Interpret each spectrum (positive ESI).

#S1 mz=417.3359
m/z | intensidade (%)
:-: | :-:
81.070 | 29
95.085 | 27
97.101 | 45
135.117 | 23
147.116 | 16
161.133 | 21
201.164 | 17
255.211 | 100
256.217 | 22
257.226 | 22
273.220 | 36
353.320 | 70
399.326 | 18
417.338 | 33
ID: Ion formula C27H45O3+; adduct and structure open. It comes off at 5.9 min.
Peak assignments: 417.338 C27H45O3+ precursor | 399.326 C27H43O2+ (H2O lost) | 353.320 C26H41+ (CH2O2 + H2O lost) | 273.220 C19H29O+ | 257.226 C19H29+ | 255.211 C19H27+ | 201.164 C15H21+ | 161.133 C12H17+ | 147.116 C11H15+ | 135.117 C10H15+ | 97.101 C7H13+ | 95.085 C7H11+ | 81.070 C6H9+

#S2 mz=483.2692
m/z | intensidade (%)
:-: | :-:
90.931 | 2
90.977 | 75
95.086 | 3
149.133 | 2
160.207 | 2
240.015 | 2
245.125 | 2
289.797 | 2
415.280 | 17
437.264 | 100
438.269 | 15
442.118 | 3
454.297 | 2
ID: Unknown. It comes off at 5.7 min.

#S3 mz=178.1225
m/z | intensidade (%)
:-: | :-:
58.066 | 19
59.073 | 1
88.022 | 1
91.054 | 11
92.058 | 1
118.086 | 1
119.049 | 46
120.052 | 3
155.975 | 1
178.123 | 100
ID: Ion formula C11H16NO+; adduct and structure open. It comes off at 5.8 min.
Peak assignments: 178.123 C11H16NO+ precursor | 119.049 C8H7O+ (C3H9N lost) | 91.054 C7H7+ (C4H9NO lost) | 58.066 C3H8N+
Chance of each structure for C11H16NO [M]+: (3-formylphenyl)methyl-trimethylazanium, C[N+](C)(C)Cc1cccc(C=O)c1 (0.34) | (2-formylphenyl)methyl-trimethylazanium, C[N+](C)(C)Cc1ccccc1C=O (0.27) | trimethyl(phenacyl)azanium, C[N+](C)(C)CC(=O)c1ccccc1 (0.16) | (4-formylphenyl)methyl-trimethylazanium, C[N+](C)(C)Cc1ccc(C=O)cc1 (0.04) | not listed (0.19)

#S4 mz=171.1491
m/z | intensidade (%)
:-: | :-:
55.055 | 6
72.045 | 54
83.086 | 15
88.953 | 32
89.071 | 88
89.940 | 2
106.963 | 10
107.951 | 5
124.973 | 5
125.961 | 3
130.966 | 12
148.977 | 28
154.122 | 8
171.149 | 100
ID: Ion formula C9H19N2O+; adduct and structure open. It comes off at 5.9 min.
Peak assignments: 171.149 C9H19N2O+ precursor | 154.122 C9H16NO+ (NH3 lost) | 89.071 C3H9N2O+ (C6H10 lost) | 83.086 C6H11+ (C3H8N2O lost) | 72.045 C3H6NO+ (C6H13N lost) | 55.055 C4H7+
Chance of each structure for C9H18N2O [M+H]+: 3-Cyclohexyl-1,1-dimethylurea, CN(C)C(=O)NC1CCCCC1 (0.37) | not listed (0.63)

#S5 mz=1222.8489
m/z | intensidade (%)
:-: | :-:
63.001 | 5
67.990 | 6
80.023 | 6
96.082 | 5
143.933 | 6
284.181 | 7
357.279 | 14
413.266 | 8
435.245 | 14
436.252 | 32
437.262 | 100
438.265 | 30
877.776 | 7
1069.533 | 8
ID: No confident match or formula. It comes off at 5.8 min.

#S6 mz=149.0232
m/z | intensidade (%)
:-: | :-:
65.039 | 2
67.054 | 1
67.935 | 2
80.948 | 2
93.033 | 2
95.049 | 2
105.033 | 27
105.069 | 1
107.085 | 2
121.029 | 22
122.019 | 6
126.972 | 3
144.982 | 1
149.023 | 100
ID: Ion formula C8H5O3+; adduct and structure open. It comes off at 5.9 min.
Peak assignments: 149.023 C8H5O3+ precursor | 121.029 C7H5O2+ (CO lost) | 105.033 C7H5O+ (CO2 lost) | 93.033 C6H5O+ (C2O2 lost) | 65.039 C5H5+ (C3O3 lost)

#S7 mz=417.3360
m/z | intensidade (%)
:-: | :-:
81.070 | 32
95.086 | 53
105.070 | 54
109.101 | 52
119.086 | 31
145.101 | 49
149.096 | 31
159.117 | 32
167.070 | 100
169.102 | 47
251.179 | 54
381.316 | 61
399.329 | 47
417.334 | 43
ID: Ion formula C27H45O3+; adduct and structure open. Class: Steroids and steroid derivatives. It comes off at 5.6 min.
Peak assignments: 417.334 C27H45O3+ precursor | 381.316 C27H41O+ (2 H2O lost) | 169.102 C13H13+ | 167.070 C9H11O3+ | 159.117 C12H15+ | 149.096 C10H13O+ | 145.101 C11H13+ | 119.086 C9H11+ | 109.101 C8H13+ | 105.070 C8H9+ | 95.086 C7H11+ | 81.070 C6H9+
Chance of each structure: Calcitriol, C=C1C(=CC=C2CCCC3(C)C2CCC3C(C)CCCC(C)(C)O)CC(O)CC1O as [M+H]+ (0.19) | epoxy-7alpha-hydroxycholesterol, CC(CCC1OC1(C)C)C1CCC2C3C(O)C=C4CC(O)CCC4(C)C3CCC12C as [M+H]+ (0.09) | cholest-5-ene-1beta,3beta,16beta,22-tetrol, CC(C)CCC(O)C(C)C1C(O)CC2C3CC=C4CC(O)CC(O)C4(C)C3CCC21C as [M+H-H2O]+ (0.04) | Secalciferol, C=C1CCC(O)CC1=CC=C1CCCC2(C)C1CCC2C(C)CCC(O)C(C)(C)O as [M+H]+ (0.04) | not listed (0.64)

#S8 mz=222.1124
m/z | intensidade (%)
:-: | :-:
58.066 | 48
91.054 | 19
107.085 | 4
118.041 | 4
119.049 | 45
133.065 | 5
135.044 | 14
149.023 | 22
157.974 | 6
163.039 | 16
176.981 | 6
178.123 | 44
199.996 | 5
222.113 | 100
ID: Ion formula C12H16NO3+; adduct and structure open. It comes off at 5.7 min.
Peak assignments: 222.113 C12H16NO3+ precursor | 178.123 C11H16NO+ (CO2 lost) | 163.039 C9H7O3+ (C3H9N lost) | 149.023 C8H5O3+ (C4H11N lost) | 135.044 C8H7O2+ (C4H9NO lost) | 133.065 C9H9O+ (C3H7NO2 lost) | 119.049 C8H7O+ | 107.085 C8H11+ | 91.054 C7H7+ | 58.066 C3H8N+
Chance of each structure for C12H16NO3 [M]+: C[N+](C)(C)CC(=O)c1ccc(C(=O)O)cc1 (in silico) (0.09) | C[N+](C)(C)C(C(=O)O)C(=O)c1ccccc1 (in silico) (0.07) | not listed (0.84)

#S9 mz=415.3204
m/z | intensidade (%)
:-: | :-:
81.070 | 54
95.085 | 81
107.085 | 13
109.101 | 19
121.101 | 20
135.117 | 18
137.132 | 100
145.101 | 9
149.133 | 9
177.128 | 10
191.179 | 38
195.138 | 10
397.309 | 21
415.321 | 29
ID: C27H43O3+; most likely C27H42O3 as [M+H]+. No structure assigned. It comes off at 6.0 min.
Peak assignments: 415.321 C27H43O3+ precursor | 397.309 C27H41O2+ (H2O lost) | 195.138 C12H19O2+ | 191.179 C14H23+ | 177.128 C12H17O+ | 149.133 C11H17+ | 145.101 C11H13+ | 137.132 C10H17+ | 135.117 C10H15+ | 121.101 C9H13+ | 109.101 C8H13+ | 107.085 C8H11+ | 95.085 C7H11+ | 81.070 C6H9+

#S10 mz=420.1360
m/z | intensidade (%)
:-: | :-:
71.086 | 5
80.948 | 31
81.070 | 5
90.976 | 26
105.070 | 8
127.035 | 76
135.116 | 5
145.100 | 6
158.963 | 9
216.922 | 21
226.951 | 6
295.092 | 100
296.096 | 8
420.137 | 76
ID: Dolutegravir, CC1CCOC2Cn3cc(C(=O)NCc4ccc(F)cc4F)c(=O)c(O)c3C(=O)N12 or a close isomer (C20H19F2N3O5, [M+H]+). It comes off at 6.0 min.
Peak assignments: 420.137 C20H20F2N3O5+ precursor | 295.092 C19H13F2O+ | 145.100 C11H13+ | 135.116 C10H15+ | 105.070 C8H9+ | 81.070 C6H9+ | 71.086 C5H11+
Chance of each structure for C20H19F2N3O5 [M+H]+: Dolutegravir, CC1CCOC2Cn3cc(C(=O)NCc4ccc(F)cc4F)c(=O)c(O)c3C(=O)N12 (0.47) | COc1c2n(cc(C(=O)NCc3ccc(F)cc3F)c1=O)CC1OCC(C)N1C2=O (0.04) | not listed (0.49)

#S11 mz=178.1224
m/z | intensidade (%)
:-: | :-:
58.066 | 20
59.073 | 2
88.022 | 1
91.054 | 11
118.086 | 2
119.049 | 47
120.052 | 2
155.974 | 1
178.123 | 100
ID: Ion formula C11H16NO+; adduct and structure open. Class: Benzene and substituted derivatives. It comes off at 6.1 min.
Peak assignments: 178.123 C11H16NO+ precursor | 119.049 C8H7O+ (C3H9N lost) | 91.054 C7H7+ (C4H9NO lost) | 58.066 C3H8N+
Chance of each structure for C11H16NO [M]+: (3-formylphenyl)methyl-trimethylazanium, C[N+](C)(C)Cc1cccc(C=O)c1 (0.34) | (2-formylphenyl)methyl-trimethylazanium, C[N+](C)(C)Cc1ccccc1C=O (0.27) | trimethyl(phenacyl)azanium, C[N+](C)(C)CC(=O)c1ccccc1 (0.16) | (4-formylphenyl)methyl-trimethylazanium, C[N+](C)(C)Cc1ccc(C=O)cc1 (0.04) | not listed (0.19)

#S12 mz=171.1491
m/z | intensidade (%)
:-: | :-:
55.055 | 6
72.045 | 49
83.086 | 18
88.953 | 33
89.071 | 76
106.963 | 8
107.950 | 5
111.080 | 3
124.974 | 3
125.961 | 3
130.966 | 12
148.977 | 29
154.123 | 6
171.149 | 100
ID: Ion formula C9H19N2O+; adduct and structure open. It comes off at 5.6 min.
Peak assignments: 171.149 C9H19N2O+ precursor | 154.123 C9H16NO+ (NH3 lost) | 89.071 C3H9N2O+ (C6H10 lost) | 83.086 C6H11+ (C3H8N2O lost) | 72.045 C3H6NO+ (C6H13N lost) | 55.055 C4H7+
Chance of each structure for C9H18N2O [M+H]+: 3-Cyclohexyl-1,1-dimethylurea, CN(C)C(=O)NC1CCCCC1 (0.38) | not listed (0.62)

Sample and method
Source: Homo sapiens
Acquired on: Q Exactive
Treatment: stored dry (no buffer)
Method: C18 RP UHPLC positive, Q Exactive
Material: stool
Project: Neurogerm Core buffer-stored samples.
Keywords: GNPS, Metabolomics, Stool, Feces, Buffered, Optimization
